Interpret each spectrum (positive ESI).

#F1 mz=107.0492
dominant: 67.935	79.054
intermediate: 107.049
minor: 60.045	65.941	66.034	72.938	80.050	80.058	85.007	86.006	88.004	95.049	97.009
Ion formula C7H7O+; adduct and structure open. (p = 0.94). RT = 4 s.
Assigned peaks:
m/z 79.054 C6H7+ loss of CO

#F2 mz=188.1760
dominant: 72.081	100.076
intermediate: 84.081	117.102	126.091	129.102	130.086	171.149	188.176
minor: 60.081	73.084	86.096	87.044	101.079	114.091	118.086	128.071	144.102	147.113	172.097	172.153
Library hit: N1-Acetylspermidine; C9H21N3O; [M+H]+; CC(=O)NCCCNCCCCN. Compound class: Organic acids and derivatives > Carboximidic acids and derivatives. RT = 19 s.
Assigned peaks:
m/z 188.176 precursor
m/z 171.149 C9H19N2O+ loss of NH3
m/z 129.102 C6H13N2O+ loss of C3H9N
m/z 117.102 C5H13N2O+ loss of C4H9N
m/z 114.091 C6H12NO+ loss of C3H10N2
m/z 100.076 C5H10NO+ loss of C4H12N2
m/z 86.096 C5H12N+ loss of C4H10N2O
m/z 84.081 C5H10N+ loss of C4H12N2O
m/z 72.081 C4H10N+ loss of C5H12N2O
m/z 60.081 C3H10N+ loss of C6H12N2O

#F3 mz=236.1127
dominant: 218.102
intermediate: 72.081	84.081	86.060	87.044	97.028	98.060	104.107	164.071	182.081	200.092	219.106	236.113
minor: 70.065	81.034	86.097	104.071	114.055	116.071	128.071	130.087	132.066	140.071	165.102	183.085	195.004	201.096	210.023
Ion C9H18NO6+, likely [M+H]+ of C9H17NO6; structure open. Class: Carboxylic acids and derivatives. (p = 0.95). RT = 20 s.
Assigned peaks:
m/z 236.113 precursor
m/z 218.102 C9H16NO5+ loss of H2O
m/z 200.092 C9H14NO4+ loss of 2 H2O
m/z 182.081 C9H12NO3+ loss of 3 H2O
m/z 164.071 C9H10NO2+ loss of H8O4
m/z 132.066 C5H10NO3+ loss of C4H8O3
m/z 130.087 C6H12NO2+ loss of C3H6O4
m/z 128.071 C6H10NO2+ loss of C3H8O4
m/z 116.071 C5H10NO2+ loss of C4H8O4
m/z 114.055 C5H8NO2+ loss of C4H10O4
m/z 104.107 C5H14NO+ loss of C4H4O5
m/z 98.060 C5H8NO+ loss of C4H10O5
m/z 97.028 C5H5O2+ loss of C4H13NO4
m/z 87.044 C4H7O2+ loss of C5H11NO4
m/z 86.097 C5H12N+ loss of C4H6O6
m/z 86.060 C4H8NO+ loss of C5H10O5
m/z 84.081 C5H10N+ loss of C4H8O6
m/z 81.034 C5H5O+ loss of C4H13NO5
m/z 72.081 C4H10N+ loss of C5H8O6
m/z 70.065 C4H8N+ loss of C5H10O6

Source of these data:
Sample origin: Mus musculus
Acquired on: Q-Exactive
Preparation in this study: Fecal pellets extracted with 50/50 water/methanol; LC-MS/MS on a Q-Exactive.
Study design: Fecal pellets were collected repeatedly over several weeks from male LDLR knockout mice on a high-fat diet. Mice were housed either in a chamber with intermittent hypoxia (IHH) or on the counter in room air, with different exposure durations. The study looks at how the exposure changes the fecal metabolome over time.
Sample metadata: medium: high-fat diet; cage: 6; extract: 50/50 water/methanol; dose: 6 weeks; setting: In chamber; material: feces; genotype: LDLR knockout; latitude and longitude as deposited: 32.84 N, 117.26 W; treatment: intermittent hypoxia (IHH); time: collection 1
Title: Mouse Fecal Metabolites
Tags: Mouse, Fecal, Feces
